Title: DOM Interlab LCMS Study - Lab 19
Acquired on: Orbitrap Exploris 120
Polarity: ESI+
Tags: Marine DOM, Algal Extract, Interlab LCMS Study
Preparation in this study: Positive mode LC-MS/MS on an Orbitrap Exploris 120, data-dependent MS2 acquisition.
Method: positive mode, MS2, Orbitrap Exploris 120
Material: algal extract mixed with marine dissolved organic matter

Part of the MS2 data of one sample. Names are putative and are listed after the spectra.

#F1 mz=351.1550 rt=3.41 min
202.0777  14
217.0860  7 (C13H13O3+ loss of C4H10N2O3)
231.1017  7 (C14H15O3+ loss of C3H8N2O3)
245.0808  8 (C14H13O4+ loss of C3H10N2O2)
245.1172  7 (C15H17O3+ loss of C2H6N2O3)
259.0961  8 (C15H15O4+ loss of C2H8N2O2)
259.1074  7 (C14H15N2O3+ loss of C3H8O3)
273.1118  7 (C16H17O4+ loss of CH6N2O2)
273.1230  8 (C15H17N2O3+ loss of C2H6O3)
287.1274  9
291.1335  11 (C15H19N2O4+ loss of C2H4O2)
305.1015  10 (C16H17O6+ loss of CH6N2)
305.1129  7 (C15H17N2O5+ loss of C2H6O)
305.1492  7 (C16H21N2O4+ loss of CH2O2)
315.1221  7
319.1288  24 (C16H19N2O5+ loss of CH4O)
333.0961  8
333.1080  10
333.1328  11
333.1442  24 (C17H21N2O5+ loss of H2O)
334.1286  9 (C17H20NO6+ loss of NH3)
351.1546  100 (precursor)
#F2 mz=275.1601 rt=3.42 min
84.0444  23 (C4H6NO+ loss of C8H17NO4)
86.0964  100 (C5H12N+ loss of C7H11NO5)
130.0499  12 (C5H8NO3+ loss of C7H15NO2)
146.1175  68 (C7H16NO2+ loss of C5H7NO3)
161.1325  25
169.1011  6
173.0961  7
176.0706  7 (C10H10NO2+ loss of C2H13NO3)
187.0753  6
187.1116  6
201.0910  8
202.0777  20
212.1282  7 (C11H18NO3+ loss of CH5NO2)
215.0812  8
215.1066  9
229.0859  8
229.1223  12
243.1127  7
257.1173  6
257.1285  14
258.1125  7
258.1335  12 (C12H20NO5+ loss of NH3)
#F3 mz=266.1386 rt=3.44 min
84.0808  9 (C5H10N+ loss of C9H10O4)
97.0760  7
102.0549  6 (C4H8NO2+ loss of C10H12O2)
116.0705  10 (C5H10NO2+ loss of C9H10O2)
122.0964  11 (C8H12N+ loss of C6H8O4)
150.0914  5 (C9H12NO+ loss of C5H8O3)
174.0914  9 (C11H12NO+ loss of C3H8O3)
178.0862  5 (C10H12NO2+ loss of C4H8O2)
182.1175  11 (C10H16NO2+ loss of C4H4O2)
202.0777  18
206.0812  11 (C11H12NO3+ loss of C3H8O)
206.1175  10 (C12H16NO2+ loss of C2H4O2)
216.1018  7 (C13H14NO2+ loss of CH6O2)
220.0912  16
220.0970  10 (C12H14NO3+ loss of C2H6O)
220.1331  9 (C13H18NO2+ loss of CH2O2)
228.1230  11 (C11H18NO4+ loss of C3H2)
234.0761  11
234.1124  34 (C13H16NO3+ loss of CH4O)
248.0918  24
248.1281  100 (C14H18NO3+ loss of H2O)
266.1387  100 (precursor)
#F4 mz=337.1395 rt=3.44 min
86.0964  8 (C5H12N+)
189.0910  9 (C12H13O2+ loss of C4H8N2O4)
202.0777  19
203.1067  9 (C13H15O2+ loss of C3H6N2O4)
217.0859  9 (C13H13O3+ loss of C3H8N2O3)
231.1016  10 (C14H15O3+ loss of C2H6N2O3)
245.1173  10 (C15H17O3+ loss of CH4N2O3)
259.1072  9 (C14H15N2O3+ loss of C2H6O3)
263.1021  9 (C13H15N2O4+ loss of C3H6O2)
273.1116  15
277.1176  23 (C14H17N2O4+ loss of C2H4O2)
287.1021  11 (C15H15N2O4+ loss of CH6O2)
291.1221  13
291.1335  13 (C15H19N2O4+ loss of CH2O2)
292.1178  8 (C15H18NO5+ loss of CH3NO)
305.1131  32 (C15H17N2O5+ loss of CH4O)
305.1495  11
319.1171  13
319.1284  39 (C16H19N2O5+ loss of H2O)
319.1646  14
320.1130  12 (C16H18NO6+ loss of NH3)
337.1388  100 (precursor)
#F5 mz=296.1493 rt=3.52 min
176.1070  5 (C11H14NO+ loss of C4H8O4)
190.0862  4 (C11H12NO2+ loss of C4H10O3)
202.0777  9
204.1019  13 (C12H14NO2+ loss of C3H8O3)
218.0812  4 (C12H12NO3+ loss of C3H10O2)
218.1175  11 (C13H16NO2+ loss of C2H6O3)
222.1488  8 (C13H20NO2+ loss of C2H2O3)
232.0968  12 (C13H14NO3+ loss of C2H8O2)
236.0918  7 (C12H14NO4+ loss of C3H8O)
236.1281  11 (C13H18NO3+ loss of C2H4O2)
236.1644  7
246.0762  4
246.1124  11 (C14H16NO3+ loss of CH6O2)
250.1075  7 (C13H16NO4+ loss of C2H6O)
250.1302  4
250.1437  5 (C14H20NO3+ loss of CH2O2)
264.0868  10
264.1230  66 (C14H18NO4+ loss of CH4O)
278.1022  14
278.1387  22 (C15H20NO4+ loss of H2O)
278.1750  7
296.1491  100 (precursor)
#F6 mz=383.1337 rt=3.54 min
202.0777  100
215.1068  25 (C14H15O2+ loss of C4H8O7)
217.0859  25 (C13H13O3+ loss of C5H10O6)
231.1016  36 (C14H15O3+ loss of C4H8O6)
259.0965  44 (C15H15O4+ loss of C3H8O5)
273.1124  41 (C16H17O4+ loss of C2H6O5)
277.1065  33 (C15H17O5+ loss of C3H6O4)
287.0913  33 (C16H15O5+ loss of C2H8O4)
291.1230  29 (C16H19O5+ loss of C2H4O4)
301.1072  36 (C17H17O5+ loss of CH6O4)
305.1013  35 (C16H17O6+ loss of C2H6O3)
309.1441  29
319.1179  55 (C17H19O6+ loss of CH2O2 + H2O)
333.1078  24
337.1275  28 (C17H21O7+ loss of CH2O2)
347.1125  44 (C18H19O7+ loss of 2 H2O)
351.1183  33
365.1222  42 (C18H21O8+ loss of H2O)
365.1342  38
365.1691  24
366.1169  25
383.1310  79 (precursor)
#F7 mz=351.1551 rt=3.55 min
201.0910  8 (C13H13O2+ loss of C4H10N2O4)
202.0777  21
231.1017  8 (C14H15O3+ loss of C3H8N2O3)
245.0808  8 (C14H13O4+ loss of C3H10N2O2)
245.1172  8 (C15H17O3+ loss of C2H6N2O3)
273.1228  9 (C15H17N2O3+ loss of C2H6O3)
274.1074  9 (C15H16NO4+ loss of C2H7NO2)
287.0909  9 (C16H15O5+ loss of CH8N2O)
287.1271  11
291.1335  12 (C15H19N2O4+ loss of C2H4O2)
301.1176  8 (C16H17N2O4+ loss of CH6O2)
305.1025  11 (C16H17O6+ loss of CH6N2)
305.1378  10
305.1491  8 (C16H21N2O4+ loss of CH2O2)
315.1220  8
319.1288  40 (C16H19N2O5+ loss of CH4O)
333.0960  9
333.1078  8
333.1325  13
333.1441  25 (C17H21N2O5+ loss of H2O)
334.1286  10 (C17H20NO6+ loss of NH3)
351.1544  100 (precursor)
#F8 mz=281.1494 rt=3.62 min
56.0495  3
58.0651  5 (C3H8N+)
74.0600  42 (C3H8NO+)
81.0699  3
84.0443  6 (C4H6NO+ loss of C10H15NO3)
84.0807  3
120.0807  59 (C8H10N+ loss of C6H11NO4)
121.0647  3
163.0753  5 (C10H11O2+ loss of C4H10N2O2)
180.1018  100 (C10H14NO2+ loss of C4H7NO2)
189.0909  2
202.0777  8
203.1178  3
221.0806  2
221.1283  13 (C12H17N2O2+ loss of C2H4O2)
249.0868  2
249.1233  4 (C13H17N2O3+ loss of CH4O)
263.0912  3
263.1024  3
263.1388  5 (C14H19N2O3+ loss of H2O)
264.1230  3
281.1493  22 (precursor)
#F9 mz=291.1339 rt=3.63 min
101.0596  6 (C5H9O2+ loss of C10H10N2O2)
109.0647  4 (C7H9O+ loss of C8H10N2O3)
124.0756  19 (C7H10NO+ loss of C8H9NO3)
127.0753  7 (C7H11O2+ loss of C8H8N2O2)
128.0786  6
159.1168  4 (C12H15+ loss of C3H4N2O4)
168.1099  5
169.0859  15 (C9H13O3+ loss of C6H6N2O)
170.0892  26
202.0777  8
203.1065  4 (C13H15O2+ loss of C2H4N2O2)
215.1178  34 (C13H15N2O+ loss of C2H4O3)
219.1127  4 (C12H15N2O2+ loss of C3H4O2)
228.1310  9
245.1171  5
245.1284  27 (C14H17N2O2+ loss of CH2O2)
246.1126  5 (C14H16NO3+ loss of CH3NO)
247.1438  4 (C14H19N2O2+ loss of CO2)
259.1076  12 (C14H15N2O3+ loss of CH4O)
263.1389  9 (C14H19N2O3+ loss of CO)
273.1232  13 (C15H17N2O3+ loss of H2O)
291.1338  100 (precursor)
#F10 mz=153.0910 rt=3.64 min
43.0179  22 (C2H3O+ loss of C7H10O)
55.0179  7 (C3H3O+ loss of C6H10O)
67.0542  3
71.0491  4
79.0542  13 (C6H7+ loss of C3H6O2)
83.0491  5 (C5H7O+ loss of C4H6O)
83.0855  11 (C6H11+ loss of C3H2O2)
91.0542  4
93.0698  77 (C7H9+ loss of C2H4O2)
95.0491  32 (C6H7O+ loss of C3H6O)
97.0647  6 (C6H9O+ loss of C3H4O)
107.0491  5 (C7H7O+ loss of C2H6O)
107.0855  54 (C8H11+ loss of CH2O2)
109.0647  4
111.0440  4 (C6H7O2+ loss of C3H6)
111.0804  27 (C7H11O+ loss of C2H2O)
117.0698  6 (C9H9+ loss of 2 H2O)
125.0597  14 (C7H9O2+ loss of C2H4)
125.0960  2
135.0804  100 (C9H11O+ loss of H2O)
153.0910  88 (precursor)
#F11 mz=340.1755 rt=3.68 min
80.0495  13 (C5H6N+)
88.0393  100 (C3H6NO2+)
95.0855  14 (C7H11+)
140.0706  10 (C7H10NO2+)
141.0910  6 (C8H13O2+ loss of C9H13NO4)
175.1117  18 (C12H15O+ loss of C5H11NO5)
179.1067  8 (C11H15O2+ loss of C6H11NO4)
200.0917  7 (C9H14NO4+ loss of C8H12O2)
202.0777  14
202.1226  11 (C13H16NO+ loss of C4H10O5)
203.1066  33 (C13H15O2+ loss of C4H11NO4)
207.1379  6 (C13H19O2+ loss of C4H7NO4)
220.1331  6 (C13H18NO2+ loss of C4H8O4)
230.1174  4 (C14H16NO2+ loss of C3H10O4)
235.1329  8 (C14H19O3+ loss of C3H7NO3)
248.1281  5 (C14H18NO3+ loss of C3H8O3)
252.1424  5
262.1438  7 (C15H20NO3+ loss of C2H6O3)
280.1543  18 (C15H22NO4+ loss of C2H4O2)
322.1649  7 (C17H24NO5+ loss of H2O)
325.1715  8
340.1755  91 (precursor)
#F12 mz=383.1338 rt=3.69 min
163.0755  27 (C10H11O2+)
202.0777  100
215.1068  24 (C14H15O2+ loss of C4H8O7)
217.0860  29 (C13H13O3+ loss of C5H10O6)
231.1016  40 (C14H15O3+ loss of C4H8O6)
245.0807  26 (C14H13O4+ loss of C4H10O5)
245.1173  30 (C15H17O3+ loss of C3H6O6)
259.0965  42 (C15H15O4+ loss of C3H8O5)
273.1122  38 (C16H17O4+ loss of C2H6O5)
277.1071  34 (C15H17O5+ loss of C3H6O4)
287.0917  36 (C16H15O5+ loss of C2H8O4)
301.1074  40 (C17H17O5+ loss of CH6O4)
305.1021  41 (C16H17O6+ loss of C2H6O3)
319.1180  53 (C17H19O6+ loss of CH2O2 + H2O)
323.1125  24 (C16H19O7+ loss of C2H4O2)
337.1287  38 (C17H21O7+ loss of CH2O2)
347.1129  44 (C18H19O7+ loss of 2 H2O)
351.1178  39
351.1548  28
365.1229  53 (C18H21O8+ loss of H2O)
365.1353  30
383.1317  68 (precursor)
#F13 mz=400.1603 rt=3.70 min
89.0597  30 (C4H9O2+)
117.0546  100 (C5H9O3+)
133.0859  26 (C6H13O3+)
170.0812  43 (C8H12NO3+)
202.0777  66
259.0965  26 (C15H15O4+ loss of C3H11NO5)
273.1122  28 (C16H17O4+ loss of C2H9NO5)
291.1229  23 (C16H19O5+ loss of C2H7NO4)
301.1073  26 (C17H17O5+ loss of CH9NO4)
305.1021  22 (C16H17O6+ loss of C2H9NO3)
319.1178  47 (C17H19O6+ loss of CH7NO3)
333.0971  23 (C17H17O7+ loss of CH9NO2)
337.1284  46 (C17H21O7+ loss of CH5NO2)
347.1126  45 (C18H19O7+ loss of 2 H2O + NH3)
347.1492  25
355.1963  23
365.1231  85 (C18H21O8+ loss of H2O + NH3)
365.1598  24
382.1496  24 (C18H24NO8+ loss of H2O)
382.2741  60
383.1339  48 (C18H23O9+ loss of NH3)
400.1602  36 (precursor)
#F14 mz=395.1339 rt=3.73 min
122.0712  33
201.0909  29 (C13H13O2+ loss of C6H10O7)
202.0777  92
215.1067  27 (C14H15O2+ loss of C5H8O7)
229.0860  25 (C14H13O3+ loss of C5H10O6)
243.1015  38 (C15H15O3+ loss of C4H8O6)
245.1171  25 (C15H17O3+ loss of C4H6O6)
271.0966  42 (C16H15O4+ loss of C3H8O5)
285.1123  32 (C17H17O4+ loss of C2H6O5)
289.1074  33 (C16H17O5+ loss of C3H6O4)
303.1227  28 (C17H19O5+ loss of C2H4O4)
313.1074  32 (C18H17O5+ loss of CH6O4)
317.1021  34 (C17H17O6+ loss of C2H6O3)
331.1180  54 (C18H19O6+ loss of CH2O2 + H2O)
349.1284  36 (C18H21O7+ loss of CH2O2)
359.1121  37 (C19H19O7+ loss of 2 H2O)
363.1189  42
363.1547  43
377.1228  49 (C19H21O8+ loss of H2O)
377.1352  38
377.1710  41
395.1317  100 (precursor)
#F15 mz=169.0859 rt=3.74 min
43.0178  10 (C2H3O+ loss of C7H10O2)
55.0542  8 (C4H7+ loss of C5H6O3)
67.0542  7 (C5H7+ loss of C4H6O3)
79.0542  20 (C6H7+ loss of C3H6O3)
81.0699  46 (C6H9+ loss of C3H4O3)
83.0855  12 (C6H11+ loss of C3H2O3)
95.0491  45 (C6H7O+ loss of C3H6O2)
95.0855  56 (C7H11+ loss of C2H2O3)
97.1012  16 (C7H13+ loss of C2O3)
105.0698  13 (C8H9+ loss of CH2O2 + H2O)
107.0855  15 (C8H11+ loss of CH2O3)
109.0647  72 (C7H9O+ loss of C2H4O2)
109.1011  7
111.0440  12 (C6H7O2+ loss of C3H6O)
123.0804  100
124.1121  7
125.0961  15 (C8H13O+ loss of CO2)
127.0753  8 (C7H11O2+ loss of C2H2O)
141.0910  7 (C8H13O2+ loss of CO)
142.1226  8
151.0754  27 (C9H11O2+ loss of H2O)
169.0859  37 (precursor)
#F16 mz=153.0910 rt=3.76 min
43.0178  20 (C2H3O+ loss of C7H10O)
55.0179  7 (C3H3O+ loss of C6H10O)
67.0542  6 (C5H7+ loss of C4H6O2)
71.0491  6 (C4H7O+ loss of C5H6O)
79.0542  19 (C6H7+ loss of C3H6O2)
81.0699  12 (C6H9+ loss of C3H4O2)
83.0491  8 (C5H7O+ loss of C4H6O)
83.0855  5 (C6H11+ loss of C3H2O2)
91.0542  7 (C7H7+ loss of C2H6O2)
93.0698  79 (C7H9+ loss of C2H4O2)
95.0491  32 (C6H7O+ loss of C3H6O)
97.0648  9 (C6H9O+ loss of C3H4O)
107.0491  6 (C7H7O+ loss of C2H6O)
107.0855  63 (C8H11+ loss of CH2O2)
109.0647  7 (C7H9O+ loss of C2H4O)
111.0440  11 (C6H7O2+ loss of C3H6)
111.0804  49 (C7H11O+ loss of C2H2O)
125.0597  18 (C7H9O2+ loss of C2H4)
125.0960  31 (C8H13O+ loss of CO)
135.0440  5
135.0804  69 (C9H11O+ loss of H2O)
153.0910  100 (precursor)
#F17 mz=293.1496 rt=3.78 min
124.0757  9 (C7H10NO+ loss of C8H11NO3)
163.0866  56 (C9H11N2O+ loss of C6H10O3)
173.0961  8 (C12H13O+ loss of C3H8N2O3)
187.0753  9 (C12H11O2+ loss of C3H10N2O2)
201.0910  7 (C13H13O2+ loss of C2H8N2O2)
202.0777  10
216.1020  7 (C13H14NO2+ loss of C2H7NO2)
233.0809  8 (C13H13O4+ loss of C2H8N2)
247.0962  10 (C14H15O4+ loss of CH6N2)
247.1326  9
247.1439  12 (C14H19N2O2+ loss of CH2O2)
248.1281  14 (C14H18NO3+ loss of CH3NO)
258.1125  10 (C15H16NO3+ loss of H2O + NH3)
261.1234  39 (C14H17N2O3+ loss of CH4O)
261.1597  13
262.1074  7 (C14H16NO4+ loss of CH5N)
275.0911  8
275.1022  8
275.1277  8
275.1386  33 (C15H19N2O3+ loss of H2O)
276.1231  16 (C15H18NO4+ loss of NH3)
293.1492  100 (precursor)
#F18 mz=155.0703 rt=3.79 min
43.0178  7 (C2H3O+ loss of C6H8O2)
67.0542  17 (C5H7+ loss of C3H4O3)
72.9371  6
81.0699  44 (C6H9+ loss of C2H2O3)
85.0648  26 (C5H9O+ loss of C3H2O2)
91.0542  21 (C7H7+ loss of CH2O2 + H2O)
93.0699  11 (C7H9+ loss of CH2O3)
95.0491  100 (C6H7O+ loss of C2H4O2)
95.0855  37
97.0648  8 (C6H9O+ loss of C2H2O2)
109.0647  92 (C7H9O+ loss of CH2O2)
109.1011  27
111.0804  8 (C7H11O+ loss of CO2)
113.0597  20 (C6H9O2+ loss of C2H2O)
113.9636  25
123.0440  9 (C7H7O2+ loss of CH4O)
123.0804  8
127.0753  68 (C7H11O2+ loss of CO)
131.9742  10
137.0597  33 (C8H9O2+ loss of H2O)
137.0961  22
155.0703  93 (precursor)
#F19 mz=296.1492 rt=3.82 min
59.0492  15 (C3H7O+)
121.0647  64 (C8H9O+ loss of C7H13NO4)
131.0491  24 (C9H7O+ loss of C6H15NO4)
163.0754  36 (C10H11O2+ loss of C5H11NO3)
202.0777  13
204.1019  10 (C12H14NO2+ loss of C3H8O3)
218.0812  9 (C12H12NO3+ loss of C3H10O2)
218.1176  12 (C13H16NO2+ loss of C2H6O3)
222.1488  7 (C13H20NO2+ loss of C2H2O3)
232.0969  13 (C13H14NO3+ loss of C2H8O2)
234.1125  20 (C13H16NO3+ loss of C2H6O2)
236.0919  11 (C12H14NO4+ loss of C3H8O)
236.1282  15 (C13H18NO3+ loss of C2H4O2)
246.1125  19 (C14H16NO3+ loss of CH6O2)
250.1072  11 (C13H16NO4+ loss of C2H6O)
264.0867  17
264.1230  34 (C14H18NO4+ loss of CH4O)
278.1022  18
278.1387  28 (C15H20NO4+ loss of H2O)
278.1751  8
279.1225  7 (C15H19O5+ loss of NH3)
296.1495  100 (precursor)
#F20 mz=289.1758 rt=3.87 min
69.0699  4 (C5H9+)
84.0444  26 (C4H6NO+)
86.0964  100 (C5H12N+)
116.0706  4
144.0656  16 (C6H10NO3+ loss of C7H15NO2)
146.1176  79 (C7H16NO2+ loss of C6H9NO3)
169.0860  3
184.1332  4
201.0910  4
202.0777  11
212.1282  10 (C11H18NO3+ loss of C2H7NO2)
215.1067  3
229.0859  3
229.1224  3
239.1181  3
243.1016  4
243.1380  4
257.1286  3
271.1081  3
271.1328  2
272.1493  14 (C13H22NO5+ loss of NH3)
289.1759  10 (precursor)
#F21 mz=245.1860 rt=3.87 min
55.0542  3
72.0808  100 (C4H10N+ loss of C8H15NO3)
86.0964  26 (C5H12N+ loss of C7H13NO3)
146.1175  61 (C7H16NO2+ loss of C5H9NO)
185.1648  3
202.0777  3
245.1859  6 (precursor)
#F22 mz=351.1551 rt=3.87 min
86.0964  15 (C5H12N+)
164.0706  31 (C9H10NO2+ loss of C8H13NO4)
196.0967  14 (C10H14NO3+ loss of C7H9NO3)
202.0777  51
203.1067  13 (C13H15O2+ loss of C4H8N2O4)
217.1224  13 (C14H17O2+ loss of C3H6N2O4)
227.1066  16 (C15H15O2+ loss of C2H8N2O4)
231.1015  15 (C14H15O3+ loss of C3H8N2O3)
245.1172  17 (C15H17O3+ loss of C2H6N2O3)
259.0964  16 (C15H15O4+ loss of C2H8N2O2)
273.1124  15 (C16H17O4+ loss of CH6N2O2)
287.0915  13 (C16H15O5+ loss of CH8N2O)
287.1280  19
291.1341  17 (C15H19N2O4+ loss of C2H4O2)
305.1024  16 (C16H17O6+ loss of CH6N2)
305.1384  23
306.1335  13 (C16H20NO5+ loss of CH3NO)
315.1231  16
319.1285  39 (C16H19N2O5+ loss of CH4O)
333.1333  27
333.1448  22 (C17H21N2O5+ loss of H2O)
351.1553  100 (precursor)
#F23 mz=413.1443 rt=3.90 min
86.0964  15
109.0647  16 (C7H9O+)
202.0777  100
215.1066  16 (C14H15O2+ loss of C5H10O8)
229.0859  20 (C14H13O3+ loss of C5H12O7)
231.1016  18 (C14H15O3+ loss of C5H10O7)
243.1015  21 (C15H15O3+ loss of C4H10O7)
257.0811  20
257.1173  15 (C16H17O3+ loss of C3H8O7)
261.1120  16 (C15H17O4+ loss of C4H8O6)
271.0963  22 (C16H15O4+ loss of C3H10O6)
275.0914  18 (C15H15O5+ loss of C4H10O5)
289.1072  29 (C16H17O5+ loss of C3H8O5)
303.1230  24 (C17H19O5+ loss of C2H6O5)
317.1021  29 (C17H17O6+ loss of C2H8O4)
331.1179  24 (C18H19O6+ loss of CH6O4)
335.1130  24 (C17H19O7+ loss of C2H6O3)
349.1285  32 (C18H21O7+ loss of CH2O2 + H2O)
363.1067  23 (C18H19O8+ loss of CH6O2)
377.1229  19 (C19H21O8+ loss of 2 H2O)
395.1338  22 (C19H23O9+ loss of H2O)
413.1412  37 (precursor)
#F24 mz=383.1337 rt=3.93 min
173.0959  23 (C12H13O+)
202.0777  100
215.1066  28 (C14H15O2+ loss of C4H8O7)
231.1016  40 (C14H15O3+ loss of C4H8O6)
245.0806  31 (C14H13O4+ loss of C4H10O5)
259.0965  40 (C15H15O4+ loss of C3H8O5)
273.1123  33 (C16H17O4+ loss of C2H6O5)
277.1064  33 (C15H17O5+ loss of C3H6O4)
287.0913  27 (C16H15O5+ loss of C2H8O4)
291.1223  27 (C16H19O5+ loss of C2H4O4)
301.1074  27 (C17H17O5+ loss of CH6O4)
301.1432  23
305.1015  39 (C16H17O6+ loss of C2H6O3)
319.1177  51 (C17H19O6+ loss of CH2O2 + H2O)
337.1284  46 (C17H21O7+ loss of CH2O2)
347.1127  35 (C18H19O7+ loss of 2 H2O)
347.1490  23
351.1170  29
351.1548  23
365.1223  44 (C18H21O8+ loss of H2O)
365.1705  46
383.1309  70 (precursor)
#F25 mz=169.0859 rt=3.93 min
43.0178  10 (C2H3O+ loss of C7H10O2)
55.0179  14 (C3H3O+ loss of C6H10O2)
67.0543  3
79.0542  4
81.0699  33 (C6H9+ loss of C3H4O3)
91.0542  4
93.0699  4 (C7H9+ loss of C2H4O3)
95.0491  33 (C6H7O+ loss of C3H6O2)
95.0855  11 (C7H11+ loss of C2H2O3)
109.0284  3
109.0647  100 (C7H9O+ loss of C2H4O2)
109.1011  8
111.0440  15 (C6H7O2+ loss of C3H6O)
111.0804  6 (C7H11O+ loss of C2H2O2)
123.0804  41
127.0753  11 (C7H11O2+ loss of C2H2O)
127.1117  3
137.0233  7
137.0597  8 (C8H9O2+ loss of CH4O)
141.0910  7 (C8H13O2+ loss of CO)
151.0754  10 (C9H11O2+ loss of H2O)
169.0859  36 (precursor)

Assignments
F1 (351.1550): Composition C17H23N2O6+; not identified further. Confidence 0.99.
F2 (275.1601): Likely formula C12H22N2O5 ([M+H]+, ion C12H23N2O5+). Likely class: Carboxylic acids and derivatives.
F3 (266.1386): Composition C14H20NO4+; not identified further.
F4 (337.1395): Composition C16H21N2O6+; not identified further.
F5 (296.1493): Likely formula C15H21NO5 ([M+H]+, ion C15H22NO5+).
F6 (383.1337): Formula C18H22O9 ([M+H]+), rings plus double bonds: 8. No structure assigned.
F7 (351.1551): Composition C17H23N2O6+; not identified further. Confidence 0.99.
F8 (281.1494): Likely formula C14H20N2O4 ([M+H]+, ion C14H21N2O4+). Likely class: Carboxylic acids and derivatives. Confidence 0.97.
Possible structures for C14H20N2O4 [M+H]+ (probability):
  COC(=O)C(Cc1ccccc1)NC(=O)C(N)C(C)O (in silico) (0.21)
  none of these (0.79)
F9 (291.1339): Composition C15H19N2O4+; not identified further. Confidence 0.99.
F10 (153.0910): Composition C9H13O2+; not identified further. Confidence 1.00.
F11 (340.1755): Likely formula C17H25NO6 ([M+H]+, ion C17H26NO6+).
F12 (383.1338): Composition C18H23O9+; not identified further.
F13 (400.1603): Composition C18H26NO9+; not identified further.
F14 (395.1339): Formula C19H22O9 ([M+H]+), rings plus double bonds: 9. No structure assigned.
F15 (169.0859): Composition C9H13O3+; not identified further. Confidence 1.00.
F16 (153.0910): Composition C9H13O2+; not identified further. May be an in-source fragment.
F17 (293.1496): Composition C15H21N2O4+; not identified further. Confidence 0.91.
F18 (155.0703): Composition C8H11O3+; not identified further.
F19 (296.1492): Likely formula C15H21NO5 ([M+H]+, ion C15H22NO5+).
F20 (289.1758): Likely formula C13H24N2O5 ([M+H]+, ion C13H25N2O5+). Confidence 0.97.
Possible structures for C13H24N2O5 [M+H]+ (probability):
  COC(=O)C(N)CCC(=O)NC(CC(C)C)C(=O)OC (in silico) (0.13)
  none of these (0.87)
F21 (245.1860): Likely formula C12H24N2O3 ([M+H]+, ion C12H25N2O3+). Likely class: Carboxylic acids and derivatives.
F22 (351.1551): Composition C17H23N2O6+; not identified further.
F23 (413.1443): Level 4: C19H24O10 | [M+H]+.
F24 (383.1337): Composition C18H23O9+; not identified further.
F25 (169.0859): Composition C9H13O3+; not identified further.
